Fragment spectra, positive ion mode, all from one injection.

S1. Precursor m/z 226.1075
strong (>30%): 226.107 [C11H16NO4+ precursor]
medium (5-30%): 82.066 [C5H8N+] 101.060 [C5H9O2+] 126.055 [C6H8NO2+] 180.102 [C10H14NO2+ (loss of CH2O2)] 203.939 208.095
weak (<5%): 84.081 [C5H10N+]
What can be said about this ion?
Composition C11H16NO4+; not identified further. Confidence 0.97. Elutes at 0.9 min.
Candidates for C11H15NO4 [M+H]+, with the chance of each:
- 5-(3-hydroxy-2-methyl-4-oxo-1-pyridinyl)pentanoic acid, Cc1c(O)c(=O)ccn1CCCCC(=O)O, p=14%
- Cc1c(O)c(=O)ccn1C1CCC(CO)O1, p=3%
- other, p=83%

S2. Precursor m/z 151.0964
strong (>30%): 89.060 [C4H9O2+ (loss of C2H6O2)]
medium (5-30%): 67.055 [C5H7+ (loss of CH8O4)] 81.070 95.049 95.085 105.070 107.085 109.065 123.080 132.102
Identity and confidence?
C6H15O4+; most likely C6H14O4 as [M+H]+. No structure assigned. Confidence 0.91. Elutes at 0.9 min.
Candidates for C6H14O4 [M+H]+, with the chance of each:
- Triethylene glycol, OCCOCCOCCO, p=36%
- other, p=64%

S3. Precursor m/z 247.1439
strong (>30%): 60.081 [C3H10N+] 146.060 [C9H8NO+] 188.071 [C11H10NO2+ (loss of C3H9N)]
medium (5-30%): 59.926 84.081 [C5H10N+] 129.130
Which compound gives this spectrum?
Composition C14H19N2O2+; not identified further. Class: Carboxylic acids and derivatives. Confidence 1.00. Elutes at 1.2 min.

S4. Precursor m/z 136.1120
strong (>30%): 136.112 [C9H14N+ precursor]
medium (5-30%): 55.935 80.050 [C5H6N+ (loss of C4H8)] 81.070 [C6H9+ (loss of C3H5N)] 91.054 [C7H7+ (loss of C2H7N)] 109.065
weak (<5%): 56.965 72.937 90.948 94.065 [C6H8N+ (loss of C3H6)]
Best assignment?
Composition C9H14N+; not identified further. Confidence 0.99. Elutes at 1.3 min.

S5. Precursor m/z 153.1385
strong (>30%): 80.050 [C5H6N+ (loss of C4H11N)] 86.097 [C5H12N+ (loss of C4H5N)] 136.112 [C9H14N+ (loss of NH3)] 153.138 [C9H17N2+ precursor]
medium (5-30%): 72.081 [C4H10N+ (loss of C5H7N)] 84.081 [C5H10N+ (loss of C4H7N)] 107.086 [C8H11+ (loss of CH6N2)] 111.044 125.060 135.091
Which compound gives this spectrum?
Composition C9H17N2+; not identified further. Confidence 1.00. Elutes at 1.3 min.

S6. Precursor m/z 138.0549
strong (>30%): 96.044 [C5H6NO+ (loss of C2H2O)] 124.039 [C6H6NO2+ (loss of CH2)] 138.055 [C7H8NO2+ precursor]
medium (5-30%): 114.971
weak (<5%): 97.048 115.970 125.043
Which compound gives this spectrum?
Composition C7H8NO2+; not identified further. Class: Pyridines and derivatives. Confidence 1.00. Elutes at 1.5 min.

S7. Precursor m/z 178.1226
strong (>30%): 119.049 [C8H7O+ (loss of C3H9N)] 178.122 [C11H16NO+ precursor]
medium (5-30%): 58.066 [C3H8N+] 89.060 91.054 [C7H7+ (loss of C4H9NO)] 155.976 160.039 160.075 161.024 172.952
Identity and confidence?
C11H16NO+; most likely C11H15NO as [M+H]+. No structure assigned. Confidence 0.99. Elutes at 1.9 min.

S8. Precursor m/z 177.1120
strong (>30%): 89.060 [C4H9O2+ (loss of C4H8O2)] 119.049
medium (5-30%): 91.054 [C7H7+ (loss of CH10O4)] 121.065 131.086 135.044 149.060 160.040 160.075 172.953
Annotation?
Composition C8H17O4+; not identified further. Confidence 1.00. Elutes at 1.9 min.

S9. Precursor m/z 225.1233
strong (>30%): 225.124 [C11H17N2O3+ precursor]
medium (5-30%): 125.071 [C6H9N2O+] 163.086 [C9H11N2O+ (loss of C2H6O2)] 207.113 [C11H15N2O2+ (loss of H2O)]
weak (<5%): 55.055 [C4H7+] 59.050 [C3H7O+] 89.060 113.107 [C6H13N2+] 159.154 203.060
Identity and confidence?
C11H17N2O3+; most likely C11H16N2O3 as [M+H]+. No structure assigned. Class: Pyridines and derivatives. Confidence 0.99. Elutes at 2.0 min.
Candidates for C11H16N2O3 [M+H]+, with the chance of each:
- 5-(4,6-dimethyl-2-oxopyrimidin-1-yl)pentanoic acid, Cc1cc(C)n(CCCCC(=O)O)c(=O)n1, p=9%
- 5-[(6-methoxy-2-pyridinyl)amino]pentanoic acid, COc1cccc(NCCCCC(=O)O)n1, p=3%
- other, p=88%

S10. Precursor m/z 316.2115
strong (>30%): 102.091 [C5H12NO+] 316.212 [C16H30NO5+ precursor]
medium (5-30%): 62.060 [C2H8NO+] 81.070 [C6H9+] 123.117 [C9H15+]
weak (<5%): 84.081 115.039 [C5H7O3+] 128.107 [C7H14NO+]
Which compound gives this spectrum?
C16H30NO5+; most likely C16H29NO5 as [M+H]+. No structure assigned. Class: Fatty Acyls. Confidence 0.91. Elutes at 2.0 min.
Candidates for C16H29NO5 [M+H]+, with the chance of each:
- COC(=O)CCC(=O)OCCN1C(C)(C)CC(O)CC1(C)C, p=11%
- CC1(C)CC(OC(=O)CCCC(=O)O)CC(C)(C)N1CCO (in silico), p=3%
- COC(=O)CCC(=O)OC1CC(C)(C)N(CCO)C(C)(C)C1 (in silico), p=3%
- other, p=83%

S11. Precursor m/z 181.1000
strong (>30%): 135.092 [C8H11N2+ (loss of CH2O2)] 163.087 [C9H11N2O+ (loss of H2O)] 181.098 [C9H13N2O2+ precursor]
medium (5-30%): 135.080 163.075 176.981
weak (<5%): 95.049 [C6H7O+ (loss of C3H6N2O)] 121.065 [C8H9O+ (loss of CH4N2O)] 136.100 139.982
Which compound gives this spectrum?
Composition C9H13N2O2+; not identified further. Confidence 0.91. Elutes at 2.1 min.

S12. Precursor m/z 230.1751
strong (>30%): 84.960 100.076 [C5H10NO+] 212.165 [C12H22NO2+ (loss of H2O)] 230.175 [C12H24NO3+ precursor]
medium (5-30%): 70.066 [C4H8N+] 101.060 [C5H9O2+] 112.076 [C6H10NO+] 130.086 [C6H12NO2+] 130.123 [C7H16NO+] 192.911
Identity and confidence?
Composition C12H24NO3+; not identified further. Confidence 1.00. Elutes at 2.1 min.

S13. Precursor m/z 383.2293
strong (>30%): 70.065 [C4H8N+] 127.087 [C6H11N2O+] 155.081 [C7H11N2O2+]
medium (5-30%): 229.155 [C11H21N2O3+]
weak (<5%): 184.046 280.183 282.910
Which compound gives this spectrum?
C18H31N4O5+; most likely C18H30N4O5 as [M+H]+. No structure assigned. Class: Polypeptides. Confidence 1.00. Elutes at 2.2 min.
Candidates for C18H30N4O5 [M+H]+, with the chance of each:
- CC(C)CC(NC(=O)C1CCCN1C(=O)C1CCCN1C(=O)CN)C(=O)O (in silico), p=10%
- CCC(C)C(NC(=O)C1CCCN1C(=O)C1CCCN1C(=O)CN)C(=O)O (in silico), p=6%
- other, p=84%

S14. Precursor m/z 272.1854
strong (>30%): 58.066 [C3H8N+] 272.185 [C14H26NO4+ precursor]
medium (5-30%): 70.065 [C4H8N+] 115.039 [C5H7O3+] 123.117 [C9H15+] 140.143 [C9H18N+] 226.134
weak (<5%): 107.035
What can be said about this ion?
C14H26NO4+; most likely C14H25NO4 as [M+H]+. No structure assigned. Class: Fatty Acyls. Confidence 0.96. Elutes at 2.2 min.
Candidates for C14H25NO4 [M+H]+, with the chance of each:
- COC(=O)CCC(=O)OC1CC(C)(C)NC(C)(C)C1, p=25%
- CC1(C)CC(OC(=O)CCCC(=O)O)CC(C)(C)N1, p=23%
- CC(CC(=O)OC1CC(C)(C)NC(C)(C)C1)C(=O)O, p=4%
- other, p=48%

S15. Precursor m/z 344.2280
strong (>30%): 89.060 [C4H9O2+] 133.086 [C6H13O3+]
medium (5-30%): 177.112 [C8H17O4+] 327.201 [C14H31O8+ (loss of NH3)]
Best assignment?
heptaethylene glycol, OCCOCCOCCOCCOCCOCCOCCO; C14H30O8, [M+NH4]+. No standard was run. Class: Organooxygen compounds. Confidence 0.96. Elutes at 2.2 min.
Candidates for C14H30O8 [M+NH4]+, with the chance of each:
- heptaethylene glycol, OCCOCCOCCOCCOCCOCCOCCO, p=96%
- other, p=4%

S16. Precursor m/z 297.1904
strong (>30%): 89.060 [C4H9O2+] 133.086 [C6H13O3+]
medium (5-30%): 59.050 [C3H7O+] 87.044 [C4H7O2+]
weak (<5%): 103.075 [C5H11O2+] 177.112 [C8H17O4+]
What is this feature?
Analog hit: Tetraethyleneglycol monobutyl ether | CCCCOCCOCCOCCOCCO | [M+H]+ | delta +46.0055 | +CH2O2. Likely C13H28O7, observed as [M+H]+. Treat the relationship as a lead only. Elutes at 2.3 min.

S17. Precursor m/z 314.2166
strong (>30%): 89.060 [C4H9O2+] 133.086 [C6H13O3+]
medium (5-30%): 59.050 [C3H7O+] 87.044 [C4H7O2+] 147.101 [C7H15O3+] 177.112 297.191 [C13H29O7+ (loss of NH3)]
weak (<5%): 103.076
Annotation?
C13H32NO7+; most likely C13H28O7 as [M+NH4]+. No structure assigned. Class: Organooxygen compounds. Confidence 0.99. Elutes at 2.3 min.
Candidates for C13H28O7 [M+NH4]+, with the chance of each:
- hexaethylene glycol monomethyl ether, COCCOCCOCCOCCOCCOCCO, p=30%
- OCCCOCCOCCOCCOCCOCCO, p=25%
- CC(O)COCCOCCOCCOCCOCCO, p=7%
- other, p=38%

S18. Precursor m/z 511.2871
strong (>30%): 70.065 [C4H8N+] 229.155 [C11H21N2O3+] 326.207 [C16H28N3O4+]
medium (5-30%): 127.087 [C6H11N2O+] 155.082 [C7H11N2O2+] 168.077 [C7H10N3O2+] 238.118 266.113 [C12H16N3O4+] 283.140 [C12H19N4O4+] 493.281
Annotation?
C23H39N6O7+; most likely C23H38N6O7 as [M+H]+. No structure assigned. Class: Polypeptides. Confidence 0.99. Elutes at 2.4 min.

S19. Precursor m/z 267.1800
strong (>30%): 59.050 [C3H7O+] 89.060 [C4H9O2+]
medium (5-30%): 103.075 [C5H11O2+] 133.086 [C6H13O3+] 147.102 [C7H15O3+] 183.113
weak (<5%): 85.065 87.044 [C4H7O2+] 107.070 [C4H11O3+]
What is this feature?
Composition C12H27O6+; not identified further. Class: Organooxygen compounds. Confidence 1.00. Elutes at 2.4 min.

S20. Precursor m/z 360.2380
strong (>30%): 102.091 [C5H12NO+] 146.118 [C7H16NO2+] 360.238 [C18H34NO6+ precursor]
medium (5-30%): 62.060 [C2H8NO+] 81.070 [C6H9+] 84.081 [C5H10N+] 123.117 [C9H15+] 159.065 [C7H11O4+] 260.149 [C12H22NO5+]
weak (<5%): 106.086 [C4H12NO2+]
Annotation?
C18H34NO6+; most likely C18H33NO6 as [M+H]+. No structure assigned. Confidence 0.98. Elutes at 2.4 min.
Candidates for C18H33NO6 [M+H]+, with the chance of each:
- COC(=O)CCC(=O)OC1CC(C)(C)N(OCC(C)(C)O)C(C)(C)C1, p=4%
- CC(C)(O)CON1C(C)(C)CC(OC(=O)CCCC(=O)O)CC1(C)C, p=3%
- CC1(C)CC(O)CC(C)(C)N1CCOCCOC(=O)CCCC(=O)O (in silico), p=3%
- other, p=90%

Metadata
MS platform: Q Exactive
Run details: run type: blank
Data set: SEED - Saliva Dataset
